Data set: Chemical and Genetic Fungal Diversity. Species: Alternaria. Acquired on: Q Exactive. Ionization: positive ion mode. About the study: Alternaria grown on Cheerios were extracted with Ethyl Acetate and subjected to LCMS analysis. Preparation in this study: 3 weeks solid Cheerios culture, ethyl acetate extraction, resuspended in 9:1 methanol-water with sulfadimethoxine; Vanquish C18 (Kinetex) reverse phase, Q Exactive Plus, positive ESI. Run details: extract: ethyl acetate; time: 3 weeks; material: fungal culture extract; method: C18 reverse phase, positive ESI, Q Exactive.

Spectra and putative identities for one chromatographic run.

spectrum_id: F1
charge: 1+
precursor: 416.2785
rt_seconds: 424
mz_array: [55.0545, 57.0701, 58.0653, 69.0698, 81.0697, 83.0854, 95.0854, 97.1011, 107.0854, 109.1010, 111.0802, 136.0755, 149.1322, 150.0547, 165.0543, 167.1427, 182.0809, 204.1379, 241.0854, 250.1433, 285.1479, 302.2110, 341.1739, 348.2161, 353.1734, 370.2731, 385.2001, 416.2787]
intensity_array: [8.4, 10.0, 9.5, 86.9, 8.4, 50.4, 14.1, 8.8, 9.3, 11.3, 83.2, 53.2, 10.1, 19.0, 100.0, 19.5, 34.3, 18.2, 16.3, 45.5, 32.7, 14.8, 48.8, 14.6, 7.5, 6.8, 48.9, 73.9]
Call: Ion C25H38NO4+, likely [M+H]+ of C25H37NO4; structure open. Likely class: Carboxylic acids and derivatives.
Chance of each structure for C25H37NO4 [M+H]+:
CCCCCCCCC=CC(=O)NC(Cc1ccc(OCC=C(C)C)cc1)C(=O)O (in silico): 13%
other: 87%

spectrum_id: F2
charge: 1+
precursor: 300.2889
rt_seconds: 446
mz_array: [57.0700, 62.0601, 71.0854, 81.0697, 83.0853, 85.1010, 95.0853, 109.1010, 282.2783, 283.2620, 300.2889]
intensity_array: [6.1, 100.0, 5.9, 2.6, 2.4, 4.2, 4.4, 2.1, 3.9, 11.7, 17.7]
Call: Level 2: Palmitoylethanolamide | C18H37NO2 | [M+H]+ | CCCCCCCCCCCCCCCC(=O)NCCO Branching and double-bond position are not determined by this spectrum. (Organic acids and derivatives / Carboximidic acids and derivatives)

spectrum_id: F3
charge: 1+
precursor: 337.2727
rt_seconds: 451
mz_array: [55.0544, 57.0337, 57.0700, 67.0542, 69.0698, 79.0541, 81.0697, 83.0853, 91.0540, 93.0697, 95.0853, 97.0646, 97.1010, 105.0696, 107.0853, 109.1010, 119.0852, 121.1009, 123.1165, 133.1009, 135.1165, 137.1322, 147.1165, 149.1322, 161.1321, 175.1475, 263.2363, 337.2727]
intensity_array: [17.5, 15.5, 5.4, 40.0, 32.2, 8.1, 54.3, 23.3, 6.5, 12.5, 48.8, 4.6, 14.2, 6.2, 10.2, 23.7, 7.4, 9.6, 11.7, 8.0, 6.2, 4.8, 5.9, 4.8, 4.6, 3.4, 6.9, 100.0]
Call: Composition C21H37O3+; not identified further.

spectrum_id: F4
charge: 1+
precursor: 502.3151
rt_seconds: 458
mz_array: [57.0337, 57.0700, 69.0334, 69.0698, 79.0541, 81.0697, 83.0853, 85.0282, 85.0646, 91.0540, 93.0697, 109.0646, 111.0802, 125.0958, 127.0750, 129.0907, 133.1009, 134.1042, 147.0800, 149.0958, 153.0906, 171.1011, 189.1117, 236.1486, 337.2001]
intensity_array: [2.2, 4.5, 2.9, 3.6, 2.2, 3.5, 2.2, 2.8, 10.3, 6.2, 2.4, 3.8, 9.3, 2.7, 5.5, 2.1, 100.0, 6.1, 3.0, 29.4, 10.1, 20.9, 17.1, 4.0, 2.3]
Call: [M+NH4]+ of C29H40O6; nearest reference CCCc1ccc(C2OC(C(O)CO)C3OC(c4ccc(CCC)cc4)OC(CCC)C3O2)cc1, or a close isomer. Belongs to Benzene and substituted derivatives.

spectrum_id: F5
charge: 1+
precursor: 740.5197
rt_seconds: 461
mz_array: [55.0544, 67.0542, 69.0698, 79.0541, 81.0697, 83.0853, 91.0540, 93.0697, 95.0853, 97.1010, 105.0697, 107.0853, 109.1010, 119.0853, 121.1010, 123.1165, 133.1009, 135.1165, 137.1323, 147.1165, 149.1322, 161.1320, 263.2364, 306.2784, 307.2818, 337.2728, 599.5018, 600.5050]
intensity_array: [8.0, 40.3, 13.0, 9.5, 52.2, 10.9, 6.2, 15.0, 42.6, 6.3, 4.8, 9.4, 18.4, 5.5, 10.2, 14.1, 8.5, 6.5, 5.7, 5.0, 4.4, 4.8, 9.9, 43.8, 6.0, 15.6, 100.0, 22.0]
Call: Level 3: PE 36:4 | C41H74NO8P | [M+H]+. Sum composition; the individual chains are not resolved.

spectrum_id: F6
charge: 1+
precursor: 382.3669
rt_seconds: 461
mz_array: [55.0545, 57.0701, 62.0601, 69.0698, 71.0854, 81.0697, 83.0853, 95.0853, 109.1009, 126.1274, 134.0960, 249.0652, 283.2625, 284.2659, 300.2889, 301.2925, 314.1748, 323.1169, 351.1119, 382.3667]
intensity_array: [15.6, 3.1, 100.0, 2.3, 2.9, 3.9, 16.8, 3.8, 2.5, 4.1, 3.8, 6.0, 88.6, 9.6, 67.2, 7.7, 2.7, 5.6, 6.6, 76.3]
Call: [M+H]+ of NAE 22:1, C24H47NO2 (rule-based lipid annotation).

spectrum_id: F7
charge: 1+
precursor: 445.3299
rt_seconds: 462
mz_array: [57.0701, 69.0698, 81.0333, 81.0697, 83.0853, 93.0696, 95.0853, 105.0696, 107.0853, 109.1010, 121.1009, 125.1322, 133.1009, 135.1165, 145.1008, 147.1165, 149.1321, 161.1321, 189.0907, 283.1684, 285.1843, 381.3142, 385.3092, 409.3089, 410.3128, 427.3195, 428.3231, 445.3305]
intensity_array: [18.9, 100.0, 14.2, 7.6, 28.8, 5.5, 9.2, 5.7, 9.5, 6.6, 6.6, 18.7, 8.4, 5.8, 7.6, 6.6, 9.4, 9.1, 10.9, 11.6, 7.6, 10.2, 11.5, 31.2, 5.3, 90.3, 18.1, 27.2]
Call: Composition C28H45O4+; not identified further.

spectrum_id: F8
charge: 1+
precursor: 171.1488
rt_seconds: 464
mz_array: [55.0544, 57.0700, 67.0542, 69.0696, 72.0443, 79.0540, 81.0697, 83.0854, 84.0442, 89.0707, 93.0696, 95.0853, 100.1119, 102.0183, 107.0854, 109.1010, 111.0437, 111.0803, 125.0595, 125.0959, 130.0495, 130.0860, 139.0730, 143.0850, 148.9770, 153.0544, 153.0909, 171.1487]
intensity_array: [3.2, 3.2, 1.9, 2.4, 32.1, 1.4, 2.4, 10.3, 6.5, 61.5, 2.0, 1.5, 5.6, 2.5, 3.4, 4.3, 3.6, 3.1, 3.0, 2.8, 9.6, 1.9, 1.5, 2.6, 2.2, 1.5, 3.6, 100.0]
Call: Ion C9H19N2O+, likely [M+H]+ of C9H18N2O; structure open.
Chance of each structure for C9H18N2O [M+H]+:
3-Cyclohexyl-1,1-dimethylurea, CN(C)C(=O)NC1CCCCC1: 14%
other: 86%

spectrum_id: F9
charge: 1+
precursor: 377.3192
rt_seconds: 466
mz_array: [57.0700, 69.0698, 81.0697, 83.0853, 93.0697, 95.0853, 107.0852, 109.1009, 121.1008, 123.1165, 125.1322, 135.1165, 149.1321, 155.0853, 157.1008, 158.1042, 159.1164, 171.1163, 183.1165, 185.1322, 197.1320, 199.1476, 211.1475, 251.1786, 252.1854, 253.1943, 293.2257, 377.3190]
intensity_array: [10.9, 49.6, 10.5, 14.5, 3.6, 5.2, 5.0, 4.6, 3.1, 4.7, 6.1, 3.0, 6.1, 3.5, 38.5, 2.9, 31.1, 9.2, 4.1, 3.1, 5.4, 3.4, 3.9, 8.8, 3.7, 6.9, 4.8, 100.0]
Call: Composition C28H41+; not identified further.
Chance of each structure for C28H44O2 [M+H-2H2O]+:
CC1=C(C=CC2=CCCC3(C)C2CCC3C(C)C=CC(C)C(C)C)CC(O)CC1O: 6%
CC(C)C(C)C=CC(C)C1CCC2C3=C(CCC21C)C1(C)CCC(O)CC1(O)C=C3 (in silico): 5%
other: 89%

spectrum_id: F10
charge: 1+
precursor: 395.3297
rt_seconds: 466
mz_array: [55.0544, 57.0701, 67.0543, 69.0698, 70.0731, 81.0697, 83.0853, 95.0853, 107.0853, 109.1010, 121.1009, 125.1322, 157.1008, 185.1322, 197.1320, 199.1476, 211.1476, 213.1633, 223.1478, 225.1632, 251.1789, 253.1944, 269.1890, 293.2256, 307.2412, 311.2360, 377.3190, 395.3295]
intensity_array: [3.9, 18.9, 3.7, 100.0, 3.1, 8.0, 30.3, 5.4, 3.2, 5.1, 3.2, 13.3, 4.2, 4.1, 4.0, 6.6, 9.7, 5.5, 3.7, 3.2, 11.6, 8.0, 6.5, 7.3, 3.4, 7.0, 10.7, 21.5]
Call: Composition C28H43O+; not identified further. Likely class: Steroids and steroid derivatives.

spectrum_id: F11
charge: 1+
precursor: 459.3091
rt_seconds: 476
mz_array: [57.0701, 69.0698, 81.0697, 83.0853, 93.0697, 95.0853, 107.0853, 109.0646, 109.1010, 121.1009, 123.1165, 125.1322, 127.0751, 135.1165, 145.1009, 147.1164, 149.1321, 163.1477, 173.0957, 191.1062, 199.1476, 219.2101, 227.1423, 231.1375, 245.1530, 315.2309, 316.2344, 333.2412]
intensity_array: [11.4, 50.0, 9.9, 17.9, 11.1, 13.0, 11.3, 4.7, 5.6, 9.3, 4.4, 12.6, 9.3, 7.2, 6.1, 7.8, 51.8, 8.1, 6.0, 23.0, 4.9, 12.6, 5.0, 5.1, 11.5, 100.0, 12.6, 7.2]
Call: Composition C28H43O5+; not identified further.

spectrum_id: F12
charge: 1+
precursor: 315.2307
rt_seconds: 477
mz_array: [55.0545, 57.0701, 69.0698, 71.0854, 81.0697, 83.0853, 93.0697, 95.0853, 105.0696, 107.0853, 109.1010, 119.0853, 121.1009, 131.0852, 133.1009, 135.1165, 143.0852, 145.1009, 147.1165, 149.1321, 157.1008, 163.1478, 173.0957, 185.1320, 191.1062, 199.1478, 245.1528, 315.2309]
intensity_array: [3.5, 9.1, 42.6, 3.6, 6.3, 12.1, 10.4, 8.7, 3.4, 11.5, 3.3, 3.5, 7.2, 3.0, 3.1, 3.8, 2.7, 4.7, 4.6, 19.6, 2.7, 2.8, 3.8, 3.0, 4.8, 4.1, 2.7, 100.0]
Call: Composition C21H31O2+; not identified further.

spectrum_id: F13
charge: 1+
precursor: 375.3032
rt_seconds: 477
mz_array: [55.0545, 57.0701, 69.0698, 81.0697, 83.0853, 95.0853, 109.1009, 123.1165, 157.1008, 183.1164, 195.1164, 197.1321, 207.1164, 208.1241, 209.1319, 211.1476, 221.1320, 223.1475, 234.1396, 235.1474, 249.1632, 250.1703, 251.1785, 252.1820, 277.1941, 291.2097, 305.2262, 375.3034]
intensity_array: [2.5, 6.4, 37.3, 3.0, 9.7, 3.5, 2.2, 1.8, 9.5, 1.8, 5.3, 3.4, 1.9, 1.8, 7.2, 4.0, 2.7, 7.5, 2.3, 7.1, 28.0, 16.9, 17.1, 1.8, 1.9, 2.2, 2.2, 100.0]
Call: Composition C28H39+; not identified further.

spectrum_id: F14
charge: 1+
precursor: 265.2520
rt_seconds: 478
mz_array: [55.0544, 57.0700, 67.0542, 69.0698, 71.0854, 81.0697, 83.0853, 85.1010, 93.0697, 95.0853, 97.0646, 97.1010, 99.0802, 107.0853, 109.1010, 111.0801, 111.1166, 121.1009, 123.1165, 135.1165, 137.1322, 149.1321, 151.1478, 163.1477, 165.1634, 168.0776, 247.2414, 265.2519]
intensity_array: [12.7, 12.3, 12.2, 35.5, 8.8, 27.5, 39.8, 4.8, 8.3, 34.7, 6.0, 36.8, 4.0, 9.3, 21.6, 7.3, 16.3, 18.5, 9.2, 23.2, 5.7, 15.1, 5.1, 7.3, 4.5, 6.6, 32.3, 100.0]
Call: Composition C18H33O+; not identified further. Likely class: Fatty Acyls.

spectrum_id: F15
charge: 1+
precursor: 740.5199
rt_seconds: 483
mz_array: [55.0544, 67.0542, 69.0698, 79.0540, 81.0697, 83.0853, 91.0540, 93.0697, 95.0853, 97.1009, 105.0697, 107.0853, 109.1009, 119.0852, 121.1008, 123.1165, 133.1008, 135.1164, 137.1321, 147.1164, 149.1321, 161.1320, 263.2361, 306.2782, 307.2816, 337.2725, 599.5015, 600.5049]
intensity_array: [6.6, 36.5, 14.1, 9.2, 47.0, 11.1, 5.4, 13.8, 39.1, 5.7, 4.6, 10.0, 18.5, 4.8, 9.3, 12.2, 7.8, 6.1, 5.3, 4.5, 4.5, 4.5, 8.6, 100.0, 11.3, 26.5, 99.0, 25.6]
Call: Lipid: PE 36:4 (C41H74NO8P, [M+H]+).

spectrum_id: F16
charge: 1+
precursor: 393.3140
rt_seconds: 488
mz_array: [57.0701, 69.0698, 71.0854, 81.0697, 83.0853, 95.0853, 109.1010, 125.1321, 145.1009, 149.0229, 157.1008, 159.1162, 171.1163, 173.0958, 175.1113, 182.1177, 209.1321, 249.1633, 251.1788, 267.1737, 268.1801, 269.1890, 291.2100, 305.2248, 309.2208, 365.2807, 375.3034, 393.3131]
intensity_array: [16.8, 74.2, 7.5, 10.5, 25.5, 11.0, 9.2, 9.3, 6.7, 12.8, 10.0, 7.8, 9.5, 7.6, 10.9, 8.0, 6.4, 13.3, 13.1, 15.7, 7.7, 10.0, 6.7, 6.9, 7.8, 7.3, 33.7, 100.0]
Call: Composition C28H41O+; not identified further.

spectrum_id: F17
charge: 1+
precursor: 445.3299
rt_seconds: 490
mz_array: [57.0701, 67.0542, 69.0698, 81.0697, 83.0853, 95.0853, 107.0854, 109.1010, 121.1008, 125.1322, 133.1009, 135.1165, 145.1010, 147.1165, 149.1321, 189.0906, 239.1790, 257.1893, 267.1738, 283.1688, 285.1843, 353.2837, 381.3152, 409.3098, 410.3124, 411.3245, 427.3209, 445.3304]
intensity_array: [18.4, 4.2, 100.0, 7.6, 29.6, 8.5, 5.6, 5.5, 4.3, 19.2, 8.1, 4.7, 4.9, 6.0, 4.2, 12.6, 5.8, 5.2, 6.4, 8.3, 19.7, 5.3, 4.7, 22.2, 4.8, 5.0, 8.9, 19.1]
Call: Ion C28H45O4+, likely [M+H]+ of C28H44O4; structure open.
Chance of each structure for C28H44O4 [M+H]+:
3beta,5alpha,9alpha-trihydroxyergosta-7,22-dien-6-one, CC(C)C(C)C=CC(C)C1CCC2C3=CC(=O)C4(O)CC(O)CCC4(C)C3(O)CCC21C: 32%
CC(C)C(C)C=CC(C)C1CCC2C1(C)CCC1C23OOC2(C=C3O)CC(O)CCC12C: 7%
5,9-Epidioxy-3-hydroxyergost-7-en-6-one, CC(C)C(C)CCC(C)C1CCC2C3=CC(=O)C45CC(O)CCC4(C)C3(CCC21C)OO5: 4%
CC(C)C(C)C=CC(C)C1CCC2C1(C)CCC1C23OOC2(CC(O)CCC12C)C1OC13: 3%
other: 54%

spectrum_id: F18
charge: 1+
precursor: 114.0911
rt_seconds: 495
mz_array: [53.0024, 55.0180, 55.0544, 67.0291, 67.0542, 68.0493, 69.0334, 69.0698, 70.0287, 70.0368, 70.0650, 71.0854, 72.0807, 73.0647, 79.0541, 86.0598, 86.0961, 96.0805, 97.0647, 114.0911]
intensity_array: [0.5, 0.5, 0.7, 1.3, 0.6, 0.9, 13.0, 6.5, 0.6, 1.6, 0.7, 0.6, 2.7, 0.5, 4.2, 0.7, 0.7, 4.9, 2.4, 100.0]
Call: Composition C6H12NO+; not identified further.

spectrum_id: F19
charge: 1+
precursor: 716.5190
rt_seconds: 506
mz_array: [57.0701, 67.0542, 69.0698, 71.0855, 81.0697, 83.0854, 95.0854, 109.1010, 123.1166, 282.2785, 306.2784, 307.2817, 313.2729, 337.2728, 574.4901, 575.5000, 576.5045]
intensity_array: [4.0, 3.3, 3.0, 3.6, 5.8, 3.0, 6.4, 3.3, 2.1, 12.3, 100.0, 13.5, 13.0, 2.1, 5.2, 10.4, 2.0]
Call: Lipid PE 34:2 (C39H74NO8P, [M+H]+); chains and positions are not fixed.

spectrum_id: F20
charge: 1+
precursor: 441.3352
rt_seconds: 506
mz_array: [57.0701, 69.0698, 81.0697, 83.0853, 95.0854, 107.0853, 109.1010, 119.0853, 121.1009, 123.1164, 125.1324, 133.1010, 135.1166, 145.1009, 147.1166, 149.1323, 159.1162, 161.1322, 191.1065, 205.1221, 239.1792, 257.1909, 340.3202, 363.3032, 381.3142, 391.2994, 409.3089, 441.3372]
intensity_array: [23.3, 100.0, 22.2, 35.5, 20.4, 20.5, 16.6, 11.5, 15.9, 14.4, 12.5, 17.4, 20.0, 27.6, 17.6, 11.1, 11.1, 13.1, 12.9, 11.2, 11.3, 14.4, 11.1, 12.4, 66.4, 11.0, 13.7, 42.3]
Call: Composition C29H45O3+; not identified further. Likely class: Steroids and steroid derivatives.

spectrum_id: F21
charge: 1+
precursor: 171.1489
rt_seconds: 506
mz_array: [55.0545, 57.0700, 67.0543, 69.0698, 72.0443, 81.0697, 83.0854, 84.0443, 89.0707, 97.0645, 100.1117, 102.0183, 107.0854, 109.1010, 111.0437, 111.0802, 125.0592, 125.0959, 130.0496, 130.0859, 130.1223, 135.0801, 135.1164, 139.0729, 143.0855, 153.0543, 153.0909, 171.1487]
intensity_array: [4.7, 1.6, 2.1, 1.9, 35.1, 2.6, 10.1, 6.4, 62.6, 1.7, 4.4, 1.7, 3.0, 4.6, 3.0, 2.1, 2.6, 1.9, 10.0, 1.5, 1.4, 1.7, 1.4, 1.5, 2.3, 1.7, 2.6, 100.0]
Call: Ion C9H19N2O+, likely [M+H]+ of C9H18N2O; structure open.
Chance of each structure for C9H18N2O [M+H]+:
3-Cyclohexyl-1,1-dimethylurea, CN(C)C(=O)NC1CCCCC1: 14%
other: 86%

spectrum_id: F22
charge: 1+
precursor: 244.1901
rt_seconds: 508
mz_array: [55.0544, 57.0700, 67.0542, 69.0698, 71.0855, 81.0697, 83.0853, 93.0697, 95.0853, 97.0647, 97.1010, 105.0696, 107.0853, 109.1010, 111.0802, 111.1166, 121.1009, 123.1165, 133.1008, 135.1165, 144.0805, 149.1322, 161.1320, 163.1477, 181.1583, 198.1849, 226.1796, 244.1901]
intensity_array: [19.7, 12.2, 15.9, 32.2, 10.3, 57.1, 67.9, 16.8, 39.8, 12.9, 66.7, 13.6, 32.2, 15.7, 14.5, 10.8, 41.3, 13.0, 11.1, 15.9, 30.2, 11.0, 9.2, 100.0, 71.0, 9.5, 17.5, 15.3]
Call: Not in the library, but it fragments like Brassylic acid (O=C(O)CCCCCCCCCCCC(=O)O) offset by -0.9840 = +HN -O. (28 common, 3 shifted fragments) Ion C13H26NO3+, neutral C13H25NO3. Suggests O replaced by NH (such as acid to amide). The formula is firmer than the structure.
